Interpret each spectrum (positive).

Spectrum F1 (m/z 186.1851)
"51.0114","14"  "71.0857","38" [C5H11+ (C6H13NO lost)]  "88.0216","80"  "115.0492","20"  "116.1070","356" [C6H14NO+ (C5H10 lost)]  "121.9664","71"  "122.9644","134"  "186.1853","999" [precursor]
-> Ion C11H24NO+, likely [M+H]+ of C11H23NO; structure open. Confidence 0.98. Eluted at 2.5 min.
Ranked candidates for C11H23NO [M+H]+: CCC(C)CNC(=O)C(C)C(C)C (in silico), p=10%; N-[(2S)-2-methylbutyl]hexanamide, CCCCCC(=O)NCC(C)CC, p=6%; 3-methyl-N-(2-methylbutyl)pentanamide, CCC(C)CNC(=O)CC(C)CC, p=6%; N-pentylhexanamide, CCCCCNC(=O)CCCCC, p=4%; other, p=74%

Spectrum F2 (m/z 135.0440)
"59.0150","120"  "75.0218","117"  "107.0493","999" [C7H7O+ (CO lost)]  "117.9596","217"  "135.0438","611" [precursor]
-> Ion formula C8H7O2+; adduct and structure open. Possibly formed in the source. Confidence 1.00. Eluted at 1.8 min.

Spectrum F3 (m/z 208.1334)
"58.0656","80" [C3H8N+ (C9H10O2 lost)]  "60.0811","56" [C3H10N+ (C9H8O2 lost)]  "84.9599","219"  "98.0333","40"  "107.0489","83" [C7H7O+ (C5H11NO lost)]  "149.0597","999" [C9H9O2+ (C3H9N lost)]  "205.9534","39"  "208.1331","709" [precursor]
-> Ion formula C12H18NO2+; adduct and structure open. Confidence 1.00. Eluted at 1.8 min.

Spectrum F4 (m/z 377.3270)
"57.0703","999" [C4H9+]  "58.9431","77"  "71.0858","171" [C5H11+]  "78.9830","80"  "85.1012","151" [C6H13+]  "89.0597","596"  "156.1383","555"  "290.9512","87"  "291.9273","105"
-> Ion C21H45O5+, likely [M+H]+ of C21H44O5; structure open. Class: Organooxygen compounds. Confidence 0.96. Eluted at 2.8 min.
Ranked candidates for C21H44O5 [M+H]+: 2-[2-[2-(2-tridecoxyethoxy)ethoxy]ethoxy]ethanol, CCCCCCCCCCCCCOCCOCCOCCOCCO, p=48%; other, p=52%

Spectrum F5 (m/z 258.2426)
"57.0703","123" [C4H9+]  "58.0656","999" [C3H8N+]  "62.0608","175" [C2H8NO+ (C13H24O lost)]  "129.0183","125"  "143.0824","79"  "212.2375","92" [C14H30N+ (CH2O2 lost)]  "230.2484","932" [C14H32NO+ (CO lost)]  "231.2534","90"  "240.2331","205" [C15H30NO+ (H2O lost)]  "258.2430","183" [precursor]
-> Ion C15H32NO2+, likely [M+H]+ of C15H31NO2; structure open. Confidence 0.88. Eluted at 2.6 min.
Ranked candidates for C15H31NO2 [M+H]+: CCCCCCCCCCCCN(C=O)CCO (in silico), p=20%; other, p=80%

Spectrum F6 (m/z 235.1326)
"57.0704","304" [C4H9+ (C10H10O3 lost)]  "68.0736","42"  "98.9539","50"  "151.0752","69" [C9H11O2+ (C5H8O lost)]  "161.0598","57" [C10H9O2+ (C4H10O lost)]  "179.0702","284" [C10H11O3+ (C4H8 lost)]  "189.1273","70" [C13H17O+ (CH2O2 lost)]  "217.1228","68" [C14H17O2+ (H2O lost)]  "222.8869","58"  "235.1327","999" [precursor]
-> Ion formula C14H19O3+; adduct and structure open. Confidence 1.00. Eluted at 2.4 min.

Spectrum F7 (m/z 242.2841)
"57.0704","225" [C4H9+ (C12H27N lost)]  "64.0071","19"  "71.0858","204" [C5H11+ (C11H25N lost)]  "85.1014","21" [C6H13+ (C10H23N lost)]  "130.1590","54" [C8H20N+ (C8H16 lost)]  "226.0813","127"  "242.2841","999" [precursor]
-> Ion formula C16H36N+; adduct and structure open. Class: Organonitrogen compounds. Confidence 1.00. Eluted at 2.4 min.

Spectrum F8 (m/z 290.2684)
"56.0499","46" [C3H6N+]  "57.0703","18" [C4H9+]  "58.0657","31" [C3H8N+]  "60.0448","11"  "71.0857","18" [C5H11+]  "74.0602","72" [C3H8NO+]  "86.0599","11"  "88.0759","100" [C4H10NO+]  "104.0705","12"  "117.1094","10"  "118.0862","25" [C5H12NO2+ (C11H24O lost)]  "118.1227","15" [C6H16NO+ (C10H20O2 lost)]  "122.0810","62" [C4H12NO3+ (C12H24 lost)]  "173.2227","10"  "242.2477","330" [C15H32NO+ (CH4O2 lost)]  "243.2511","38"  "267.0565","13"  "272.2585","16" [C16H34NO2+ (H2O lost)]  "290.2684","999" [precursor]
-> Ion formula C16H36NO3+; adduct and structure open. Class: Organonitrogen compounds. Confidence 0.99. Eluted at 2.4 min.

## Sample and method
Mass spectrometer: Q Exactive
Study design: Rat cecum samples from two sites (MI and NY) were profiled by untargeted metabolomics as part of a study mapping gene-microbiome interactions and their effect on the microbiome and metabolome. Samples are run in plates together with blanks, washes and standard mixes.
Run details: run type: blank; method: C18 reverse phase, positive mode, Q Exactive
Data set: CMI - SEED - Cecum Metabolomics
